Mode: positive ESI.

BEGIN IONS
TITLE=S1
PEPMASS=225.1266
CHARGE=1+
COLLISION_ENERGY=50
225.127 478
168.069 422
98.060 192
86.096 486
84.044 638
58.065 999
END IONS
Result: Composition C8H21N2O3S+; not identified further. Class: Organic sulfonic acids and derivatives. Eluted at 15.7 min.
Candidates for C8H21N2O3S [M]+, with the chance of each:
- 0.30 3-aminopropyl-dimethyl-(3-sulfopropyl)azanium, C[N+](C)(CCCN)CCCS(=O)(=O)O
- 0.70 something else
Annotated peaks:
- 58.065 = C3H8N+ (C5H13NO3S lost)
- 84.044 = C4H6NO+ (C4H15NO2S lost)
- 86.096 = C5H12N+ (C3H9NO3S lost)
- 98.060 = C5H8NO+ (C3H13NO2S lost)
- 168.069 = C5H14NO3S+ (C3H7N lost)
- 225.127 = C8H21N2O3S+ (precursor)

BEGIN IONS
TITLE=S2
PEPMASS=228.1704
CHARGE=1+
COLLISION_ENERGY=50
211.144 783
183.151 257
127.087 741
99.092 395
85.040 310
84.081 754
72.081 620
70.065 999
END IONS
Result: Composition C11H22N3O2+; not identified further. Eluted at 15.7 min.
Candidates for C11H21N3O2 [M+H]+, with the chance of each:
- 0.07 CC(C)CC1NC(=O)C(CCCN)NC1=O (in silico)
- 0.04 3-(4-aminobutyl)-6-propan-2-ylpiperazine-2,5-dione, CC(C)C1NC(=O)C(CCCCN)NC1=O (in silico)
- 0.89 something else
Annotated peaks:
- 70.065 = C4H8N+ (C7H14N2O2 lost)
- 72.081 = C4H10N+ (C7H12N2O2 lost)
- 84.081 = C5H10N+ (C6H12N2O2 lost)
- 85.040 = C3H5N2O+ (C8H17NO lost)
- 99.092 = C5H11N2+ (C6H11NO2 lost)
- 127.087 = C6H11N2O+ (C5H11NO lost)
- 211.144 = C11H19N2O2+ (NH3 lost)

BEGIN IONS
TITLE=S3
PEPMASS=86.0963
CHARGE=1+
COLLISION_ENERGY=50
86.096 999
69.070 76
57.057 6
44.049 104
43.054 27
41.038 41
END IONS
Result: Composition C5H12N+; not identified further. Possibly formed in the source. Eluted at 15.7 min.
Annotated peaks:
- 41.038 = C3H5+ (C2H7N lost)
- 43.054 = C3H7+ (C2H5N lost)
- 44.049 = C2H6N+ (C3H6 lost)
- 69.070 = C5H9+ (NH3 lost)
- 86.096 = C5H12N+ (precursor)

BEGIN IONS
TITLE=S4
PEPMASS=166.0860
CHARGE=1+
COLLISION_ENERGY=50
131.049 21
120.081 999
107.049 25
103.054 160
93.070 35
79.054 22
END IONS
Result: [M+H]+ of Phenylalanine (C9H11NO2); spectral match. NC(Cc1ccccc1)C(=O)O. Compound class: Organic acids and derivatives / Carboxylic acids and derivatives. Eluted at 15.7 min.
Annotated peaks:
- 79.054 = C6H7+ (C3H5NO2 lost)
- 93.070 = C7H9+ (C2H3NO2 lost)
- 103.054 = C8H7+ (CH5NO2 lost)
- 107.049 = C7H7O+ (C2H5NO lost)
- 120.081 = C8H10N+ (CH2O2 lost)
- 131.049 = C9H7O+ (H2O + NH3 lost)

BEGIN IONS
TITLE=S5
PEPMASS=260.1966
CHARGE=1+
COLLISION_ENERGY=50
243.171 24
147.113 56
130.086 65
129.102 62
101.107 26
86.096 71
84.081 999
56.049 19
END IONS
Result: H-Lys-Leu-OH, C12H25N3O3, [M+H]+, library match (level 2). SMILES C(=O)(NC(CC(C)C)C(=O)O)C(N)CCCCN A positional isomer or stereoisomer could give the same spectrum. Compound class: Organic acids and derivatives / Carboxylic acids and derivatives. Eluted at 15.7 min.
Annotated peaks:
- 56.049 = C3H6N+
- 84.081 = C5H10N+ (C7H16N2O3 lost)
- 86.096 = C5H12N+ (C7H14N2O3 lost)
- 101.107 = C5H13N2+ (C7H13NO3 lost)
- 129.102 = C6H13N2O+ (C6H13NO2 lost)
- 130.086 = C6H12NO2+ (C6H14N2O lost)
- 147.113 = C6H15N2O2+ (C6H11NO lost)
- 243.171 = C12H23N2O3+ (NH3 lost)

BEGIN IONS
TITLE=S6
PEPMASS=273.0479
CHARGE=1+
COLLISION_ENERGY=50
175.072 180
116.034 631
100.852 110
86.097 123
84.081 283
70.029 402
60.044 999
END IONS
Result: Likely formula C6H13N2O8P ([M+H]+, ion C6H14N2O8P+). Class: Carboxylic acids and derivatives. Eluted at 15.7 min.
Candidates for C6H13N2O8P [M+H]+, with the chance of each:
- 0.13 NC(CO)C(=O)NC(COP(=O)(O)O)C(=O)O (in silico)
- 0.07 NC(COP(=O)(O)O)C(=O)NC(CO)C(=O)O (in silico)
- 0.80 something else
Annotated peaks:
- 60.044 = C2H6NO+
- 70.029 = C3H4NO+
- 84.081 = C5H10N+ (CH4NO8P lost)
- 86.097 = C5H12N+ (CH2NO8P lost)
- 116.034 = C4H6NO3+ (C2H8NO5P lost)
- 175.072 = C6H11N2O4+ (H3PO4 lost)

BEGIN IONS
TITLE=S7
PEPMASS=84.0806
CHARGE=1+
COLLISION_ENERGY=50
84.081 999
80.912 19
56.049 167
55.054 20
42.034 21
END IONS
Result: Composition C5H10N+; not identified further. Possibly formed in the source. Eluted at 15.7 min.
Annotated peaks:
- 42.034 = C2H4N+ (C3H6 lost)
- 55.054 = C4H7+ (CH3N lost)
- 56.049 = C3H6N+ (C2H4 lost)
- 84.081 = C5H10N+ (precursor)

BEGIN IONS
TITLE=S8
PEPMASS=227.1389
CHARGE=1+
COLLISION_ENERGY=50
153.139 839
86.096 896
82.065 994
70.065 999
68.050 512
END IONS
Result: Likely formula C11H18N2O3 ([M+H]+, ion C11H19N2O3+). Class: Carboxylic acids and derivatives. Eluted at 15.7 min.
Annotated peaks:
- 68.050 = C4H6N+ (C7H13NO3 lost)
- 70.065 = C4H8N+ (C7H11NO3 lost)
- 82.065 = C5H8N+ (C6H11NO3 lost)
- 86.096 = C5H12N+ (C6H7NO3 lost)
- 153.139 = C9H17N2+ (C2H2O3 lost)

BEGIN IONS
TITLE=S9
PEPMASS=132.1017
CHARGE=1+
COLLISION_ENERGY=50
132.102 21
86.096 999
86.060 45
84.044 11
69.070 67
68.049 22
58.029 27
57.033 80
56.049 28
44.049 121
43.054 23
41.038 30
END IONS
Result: Level 3: C6H13NO2 | [M+H]+ | Leucine or isomer | CC(C)CC(N)C(=O)O The isomer Norleucine (CCCCC(N)C(=O)O) fits about as well. Belongs to Carboxylic acids and derivatives. Eluted at 15.7 min.
Annotated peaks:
- 41.038 = C3H5+ (C3H9NO2 lost)
- 43.054 = C3H7+ (C3H7NO2 lost)
- 44.049 = C2H6N+ (C4H8O2 lost)
- 69.070 = C5H9+ (CH5NO2 lost)
- 86.096 = C5H12N+ (CH2O2 lost)
- 132.102 = C6H14NO2+ (precursor)

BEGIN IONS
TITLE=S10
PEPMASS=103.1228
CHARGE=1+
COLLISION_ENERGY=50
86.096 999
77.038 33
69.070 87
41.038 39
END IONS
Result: [M+H]+ of C5H14N2: Cadaverine, NCCCCCN. Class: Organonitrogen compounds. Eluted at 15.7 min.
Candidates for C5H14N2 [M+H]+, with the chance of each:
- 0.91 Cadaverine, NCCCCCN
- 0.09 something else
Annotated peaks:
- 86.096 = C5H12N+ (NH3 lost)

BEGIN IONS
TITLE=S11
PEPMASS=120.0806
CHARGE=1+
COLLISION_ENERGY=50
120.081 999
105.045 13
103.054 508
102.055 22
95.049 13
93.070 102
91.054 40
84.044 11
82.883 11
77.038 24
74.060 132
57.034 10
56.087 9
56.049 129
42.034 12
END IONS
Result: Composition C8H10N+; not identified further. Possibly formed in the source. Eluted at 15.7 min.
Annotated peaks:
- 56.049 = C3H6N+ (C5H4 lost)
- 77.038 = C6H5+ (C2H5N lost)
- 91.054 = C7H7+ (CH3N lost)
- 93.070 = C7H9+ (HCN lost)
- 103.054 = C8H7+ (NH3 lost)
- 120.081 = C8H10N+ (precursor)

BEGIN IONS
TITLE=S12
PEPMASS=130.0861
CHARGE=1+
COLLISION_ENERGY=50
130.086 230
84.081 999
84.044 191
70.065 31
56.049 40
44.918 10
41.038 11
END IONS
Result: Composition C6H12NO2+; not identified further. Class: Carboxylic acids and derivatives. Possibly formed in the source. Eluted at 15.7 min.
Annotated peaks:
- 56.049 = C3H6N+ (C3H6O2 lost)
- 84.044 = C4H6NO+ (C2H6O lost)
- 84.081 = C5H10N+ (CH2O2 lost)
- 130.086 = C6H12NO2+ (precursor)

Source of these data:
Species: Escherichia coli
MS platform: Thermo Orbitrap Exploris 240
Time: 4 h
Material: culture supernatant
Treatment: untreated growth control
Strain: clinical isolate
Title: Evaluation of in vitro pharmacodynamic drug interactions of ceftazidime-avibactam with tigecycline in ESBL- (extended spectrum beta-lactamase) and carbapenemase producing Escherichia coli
